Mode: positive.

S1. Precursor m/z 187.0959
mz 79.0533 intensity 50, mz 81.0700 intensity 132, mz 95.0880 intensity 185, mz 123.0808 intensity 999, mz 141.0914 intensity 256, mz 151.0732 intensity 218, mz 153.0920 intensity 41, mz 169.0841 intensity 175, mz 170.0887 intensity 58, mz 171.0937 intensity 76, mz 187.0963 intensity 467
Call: Ion C9H15O4+, likely [M+H]+ of C9H14O4; structure open. Confidence 0.95. RT 127 s.
Ranked candidates for C9H14O4 [M+H]+: 3-(7-oxooxepan-2-yl)propanoic acid, O=C(O)CCC1CCCCC(=O)O1 0.06 | something else 0.94

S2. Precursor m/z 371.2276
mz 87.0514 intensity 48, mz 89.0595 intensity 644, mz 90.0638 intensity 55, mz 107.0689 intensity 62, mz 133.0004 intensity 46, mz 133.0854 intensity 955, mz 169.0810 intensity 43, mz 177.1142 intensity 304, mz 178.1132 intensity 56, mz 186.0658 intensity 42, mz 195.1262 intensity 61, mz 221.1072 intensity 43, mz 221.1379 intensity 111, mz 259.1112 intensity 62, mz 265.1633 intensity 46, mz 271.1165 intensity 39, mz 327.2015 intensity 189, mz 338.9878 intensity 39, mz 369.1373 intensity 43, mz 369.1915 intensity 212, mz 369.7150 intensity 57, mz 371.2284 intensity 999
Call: Composition C16H35O9+; not identified further. Confidence 0.99. RT 136 s.

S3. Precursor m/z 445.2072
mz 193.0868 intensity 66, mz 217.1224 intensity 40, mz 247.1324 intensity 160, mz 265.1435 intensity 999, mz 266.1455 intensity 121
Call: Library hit: CC(C=CC1(O)C2(C)COC1(C)CC(OC1OC(CO)C(O)C(O)C1O)C2)=CC(=O)O; C21H32O10; [M+H]+. A positional isomer or stereoisomer could give the same spectrum. RT 139 s.

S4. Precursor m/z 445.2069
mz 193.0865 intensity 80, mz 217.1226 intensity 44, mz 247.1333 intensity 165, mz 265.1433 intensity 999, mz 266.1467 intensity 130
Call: C21H32O10, [M+H]+, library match (level 2). SMILES CC(C=CC1(O)C2(C)COC1(C)CC(OC1OC(CO)C(O)C(O)C1O)C2)=CC(=O)O No standard was run, so an isomer is possible. Class: Lipids and lipid-like molecules > Prenol lipids. RT 140 s.

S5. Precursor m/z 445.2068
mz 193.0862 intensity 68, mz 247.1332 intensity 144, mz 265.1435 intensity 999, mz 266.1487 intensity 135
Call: C21H32O10, [M+H]+, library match (level 2). SMILES C(O)C1OC(OC2CC3(C)COC(C)(C2)C3(O)C=CC(C)=CC(=O)O)C(O)C(O)C1O Stereochemistry is not determined. RT 141 s.

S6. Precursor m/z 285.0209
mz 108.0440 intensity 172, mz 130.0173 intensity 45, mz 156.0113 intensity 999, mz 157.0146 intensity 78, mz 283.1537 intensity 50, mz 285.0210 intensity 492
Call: C10H9ClN4O2S, seen as [M+H]+; assigned to Sulfachloropyridazine, Nc1ccc(S(=O)(=O)Nc2ccc(Cl)nn2)cc1. Class: Benzene and substituted derivatives. Confidence 0.91. RT 147 s.
Ranked candidates for C10H9ClN4O2S [M+H]+: Sulfachloropyridazine, Nc1ccc(S(=O)(=O)Nc2ccc(Cl)nn2)cc1 0.91 | Sulfaclozine, Nc1ccc(S(=O)(=O)Nc2cncc(Cl)n2)cc1 0.04 | something else 0.05

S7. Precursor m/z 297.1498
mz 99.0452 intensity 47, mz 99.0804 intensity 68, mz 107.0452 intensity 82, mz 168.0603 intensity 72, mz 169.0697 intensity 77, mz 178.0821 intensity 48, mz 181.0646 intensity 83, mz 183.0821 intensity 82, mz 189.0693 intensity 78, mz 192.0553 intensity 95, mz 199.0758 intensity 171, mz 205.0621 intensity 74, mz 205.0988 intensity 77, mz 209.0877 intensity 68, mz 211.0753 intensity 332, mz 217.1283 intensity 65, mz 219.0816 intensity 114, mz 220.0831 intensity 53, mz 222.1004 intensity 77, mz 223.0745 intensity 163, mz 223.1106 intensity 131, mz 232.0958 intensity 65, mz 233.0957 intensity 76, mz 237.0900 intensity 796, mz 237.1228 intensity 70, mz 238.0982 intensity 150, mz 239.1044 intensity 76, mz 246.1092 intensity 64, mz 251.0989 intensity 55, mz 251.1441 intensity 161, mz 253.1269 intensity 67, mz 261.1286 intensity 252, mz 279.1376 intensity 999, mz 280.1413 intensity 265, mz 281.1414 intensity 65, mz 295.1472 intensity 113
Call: Ion C19H21O3+, likely [M+H]+ of C19H20O3; structure open. Confidence 0.91. RT 160 s.

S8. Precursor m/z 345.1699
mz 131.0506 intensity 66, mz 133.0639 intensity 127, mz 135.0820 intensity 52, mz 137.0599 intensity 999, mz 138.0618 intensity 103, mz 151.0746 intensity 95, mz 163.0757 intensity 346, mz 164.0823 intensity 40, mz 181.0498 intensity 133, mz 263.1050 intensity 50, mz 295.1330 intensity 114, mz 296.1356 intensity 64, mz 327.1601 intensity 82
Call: Composition C20H25O5+; not identified further. Confidence 1.00. RT 169 s.

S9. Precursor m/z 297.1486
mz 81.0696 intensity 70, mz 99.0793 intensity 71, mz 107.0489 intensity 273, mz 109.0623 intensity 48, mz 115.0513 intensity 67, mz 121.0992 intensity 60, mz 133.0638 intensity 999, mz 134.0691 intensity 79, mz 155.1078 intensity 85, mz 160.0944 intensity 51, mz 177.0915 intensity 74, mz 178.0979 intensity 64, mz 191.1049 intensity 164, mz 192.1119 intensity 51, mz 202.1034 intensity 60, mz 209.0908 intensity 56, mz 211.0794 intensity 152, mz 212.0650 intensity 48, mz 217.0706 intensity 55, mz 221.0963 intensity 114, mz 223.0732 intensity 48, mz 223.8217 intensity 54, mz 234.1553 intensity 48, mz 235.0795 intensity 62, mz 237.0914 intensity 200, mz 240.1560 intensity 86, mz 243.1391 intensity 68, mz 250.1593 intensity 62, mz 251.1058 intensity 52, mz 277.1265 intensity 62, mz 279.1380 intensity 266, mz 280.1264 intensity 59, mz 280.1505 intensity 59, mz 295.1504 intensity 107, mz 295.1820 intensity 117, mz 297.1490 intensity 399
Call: Composition C19H21O3+; not identified further. Confidence 0.99. RT 184 s.

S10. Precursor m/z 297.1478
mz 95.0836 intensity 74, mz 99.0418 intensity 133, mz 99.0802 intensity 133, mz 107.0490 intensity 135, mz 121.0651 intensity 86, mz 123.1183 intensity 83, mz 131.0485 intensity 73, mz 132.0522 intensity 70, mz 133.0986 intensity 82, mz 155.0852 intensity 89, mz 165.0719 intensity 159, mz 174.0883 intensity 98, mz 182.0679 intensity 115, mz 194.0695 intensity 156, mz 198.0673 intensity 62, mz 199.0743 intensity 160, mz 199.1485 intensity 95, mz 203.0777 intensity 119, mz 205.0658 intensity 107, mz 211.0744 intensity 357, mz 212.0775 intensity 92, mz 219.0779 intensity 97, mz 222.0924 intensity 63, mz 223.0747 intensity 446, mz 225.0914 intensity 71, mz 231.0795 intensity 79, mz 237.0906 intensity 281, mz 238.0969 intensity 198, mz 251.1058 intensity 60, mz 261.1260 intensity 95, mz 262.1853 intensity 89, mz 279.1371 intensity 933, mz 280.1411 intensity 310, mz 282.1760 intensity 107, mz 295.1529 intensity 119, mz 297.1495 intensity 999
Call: Composition C19H21O3+; not identified further. Confidence 0.94. RT 189 s.

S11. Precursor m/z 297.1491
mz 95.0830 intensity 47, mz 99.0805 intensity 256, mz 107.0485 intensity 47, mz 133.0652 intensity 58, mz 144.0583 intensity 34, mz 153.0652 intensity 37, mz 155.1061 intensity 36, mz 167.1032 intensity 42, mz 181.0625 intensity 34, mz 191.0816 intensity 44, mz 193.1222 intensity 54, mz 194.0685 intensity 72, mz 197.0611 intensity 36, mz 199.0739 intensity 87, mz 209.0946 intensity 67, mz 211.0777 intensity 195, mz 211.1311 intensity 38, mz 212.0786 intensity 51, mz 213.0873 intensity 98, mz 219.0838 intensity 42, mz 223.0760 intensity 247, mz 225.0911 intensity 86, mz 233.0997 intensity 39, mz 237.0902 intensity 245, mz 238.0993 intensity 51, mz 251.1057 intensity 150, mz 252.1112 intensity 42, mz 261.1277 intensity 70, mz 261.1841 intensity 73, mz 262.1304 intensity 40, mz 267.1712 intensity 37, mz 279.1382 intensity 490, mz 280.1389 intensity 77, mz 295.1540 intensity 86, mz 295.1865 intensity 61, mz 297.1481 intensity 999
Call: Ion C19H21O3+, likely [M+H]+ of C19H20O3; structure open. Confidence 0.91. RT 189 s.
Ranked candidates for C19H20O3 [M+H]+: acerogenin E, O=C1CCCCc2ccc(O)c(c2)-c2cc(ccc2O)CC1 0.16 | something else 0.84

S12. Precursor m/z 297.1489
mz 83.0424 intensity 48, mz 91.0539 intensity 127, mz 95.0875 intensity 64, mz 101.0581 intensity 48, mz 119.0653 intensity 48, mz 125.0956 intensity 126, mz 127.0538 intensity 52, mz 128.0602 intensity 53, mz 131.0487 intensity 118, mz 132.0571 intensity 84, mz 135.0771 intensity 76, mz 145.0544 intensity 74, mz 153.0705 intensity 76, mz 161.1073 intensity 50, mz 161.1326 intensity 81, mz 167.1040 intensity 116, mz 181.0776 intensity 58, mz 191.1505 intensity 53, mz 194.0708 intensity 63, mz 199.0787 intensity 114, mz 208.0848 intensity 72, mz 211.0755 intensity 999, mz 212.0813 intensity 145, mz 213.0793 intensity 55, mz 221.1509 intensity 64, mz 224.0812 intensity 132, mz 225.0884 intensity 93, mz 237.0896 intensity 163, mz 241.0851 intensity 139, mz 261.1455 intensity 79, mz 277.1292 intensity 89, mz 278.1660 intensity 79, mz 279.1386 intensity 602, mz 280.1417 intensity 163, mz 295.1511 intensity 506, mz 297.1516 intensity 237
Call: Composition C19H21O3+; not identified further. Confidence 0.94. RT 197 s.

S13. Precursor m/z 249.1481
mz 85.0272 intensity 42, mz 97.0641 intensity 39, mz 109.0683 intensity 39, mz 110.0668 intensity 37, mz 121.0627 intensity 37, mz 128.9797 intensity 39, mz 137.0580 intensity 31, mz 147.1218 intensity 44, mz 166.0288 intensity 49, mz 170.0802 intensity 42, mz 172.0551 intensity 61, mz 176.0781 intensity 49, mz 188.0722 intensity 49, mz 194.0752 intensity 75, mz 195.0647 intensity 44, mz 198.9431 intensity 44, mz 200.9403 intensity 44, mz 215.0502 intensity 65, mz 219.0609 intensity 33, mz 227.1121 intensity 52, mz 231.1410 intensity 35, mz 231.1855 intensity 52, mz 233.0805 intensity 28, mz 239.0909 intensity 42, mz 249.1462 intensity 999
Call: Unknown. RT 198 s.

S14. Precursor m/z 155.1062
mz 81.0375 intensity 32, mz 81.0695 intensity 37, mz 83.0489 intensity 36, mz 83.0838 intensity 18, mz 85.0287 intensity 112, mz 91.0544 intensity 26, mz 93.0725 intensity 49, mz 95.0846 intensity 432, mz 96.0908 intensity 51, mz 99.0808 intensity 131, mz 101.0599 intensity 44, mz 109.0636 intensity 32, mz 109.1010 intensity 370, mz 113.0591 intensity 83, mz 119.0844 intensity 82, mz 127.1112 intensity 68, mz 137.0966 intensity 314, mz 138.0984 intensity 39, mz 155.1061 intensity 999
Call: Ion C9H15O2+, likely [M+H]+ of C9H14O2; structure open. Confidence 0.90. RT 202 s.
Ranked candidates for C9H14O2 [M+H]+: 5-pent-1-enyloxolan-2-one, CCCC=CC1CCC(=O)O1 0.07 | 5-(3-methylbut-1-enyl)oxolan-2-one, CC(C)C=CC1CCC(=O)O1 0.04 | something else 0.89

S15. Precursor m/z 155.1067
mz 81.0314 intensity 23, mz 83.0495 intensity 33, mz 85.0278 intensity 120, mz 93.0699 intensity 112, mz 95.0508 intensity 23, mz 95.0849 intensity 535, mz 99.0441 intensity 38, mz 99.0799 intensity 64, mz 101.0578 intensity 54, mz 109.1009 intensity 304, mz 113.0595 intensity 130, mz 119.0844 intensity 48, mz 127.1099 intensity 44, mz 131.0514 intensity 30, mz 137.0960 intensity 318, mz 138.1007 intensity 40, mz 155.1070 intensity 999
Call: Composition C9H15O2+; not identified further. Confidence 1.00. RT 203 s.

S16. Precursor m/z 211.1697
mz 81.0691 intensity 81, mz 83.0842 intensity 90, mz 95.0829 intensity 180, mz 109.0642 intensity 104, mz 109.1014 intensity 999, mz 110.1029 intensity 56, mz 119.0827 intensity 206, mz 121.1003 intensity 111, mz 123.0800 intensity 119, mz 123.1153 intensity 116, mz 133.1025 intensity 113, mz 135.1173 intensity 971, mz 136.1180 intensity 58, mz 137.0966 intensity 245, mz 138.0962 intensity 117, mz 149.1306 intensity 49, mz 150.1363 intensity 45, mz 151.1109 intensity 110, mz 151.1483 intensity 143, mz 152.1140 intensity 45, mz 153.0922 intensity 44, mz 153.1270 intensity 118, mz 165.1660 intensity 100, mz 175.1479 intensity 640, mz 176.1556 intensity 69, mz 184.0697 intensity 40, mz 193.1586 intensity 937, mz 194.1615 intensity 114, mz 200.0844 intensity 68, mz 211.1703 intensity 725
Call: Composition C13H23O2+; not identified further. Confidence 1.00. RT 206 s.

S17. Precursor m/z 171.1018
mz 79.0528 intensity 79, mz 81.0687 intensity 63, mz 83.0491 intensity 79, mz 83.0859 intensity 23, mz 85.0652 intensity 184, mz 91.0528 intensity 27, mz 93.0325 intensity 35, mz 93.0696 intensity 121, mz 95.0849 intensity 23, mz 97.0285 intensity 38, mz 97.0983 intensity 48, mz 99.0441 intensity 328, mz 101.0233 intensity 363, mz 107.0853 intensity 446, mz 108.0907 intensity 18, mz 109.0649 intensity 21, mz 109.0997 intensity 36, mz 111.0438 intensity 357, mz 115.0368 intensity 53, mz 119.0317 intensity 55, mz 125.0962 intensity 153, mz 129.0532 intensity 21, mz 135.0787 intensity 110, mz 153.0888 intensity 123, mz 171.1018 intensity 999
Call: Composition C9H15O3+; not identified further. May be an in-source fragment. Confidence 1.00. RT 231 s.

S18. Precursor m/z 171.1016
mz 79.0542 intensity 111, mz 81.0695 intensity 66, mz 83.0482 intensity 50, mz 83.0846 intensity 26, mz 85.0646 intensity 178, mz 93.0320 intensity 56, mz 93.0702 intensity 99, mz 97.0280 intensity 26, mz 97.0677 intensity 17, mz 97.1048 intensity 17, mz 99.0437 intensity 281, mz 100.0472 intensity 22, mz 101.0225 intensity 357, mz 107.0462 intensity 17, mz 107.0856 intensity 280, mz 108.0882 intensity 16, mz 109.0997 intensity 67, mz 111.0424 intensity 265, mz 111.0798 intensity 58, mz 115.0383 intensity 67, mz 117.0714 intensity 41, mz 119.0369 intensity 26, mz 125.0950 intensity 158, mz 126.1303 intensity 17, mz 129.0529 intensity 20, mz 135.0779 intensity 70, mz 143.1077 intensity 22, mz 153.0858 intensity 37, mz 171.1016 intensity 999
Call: Composition C9H15O3+; not identified further. May be an in-source fragment. Confidence 1.00. RT 232 s.
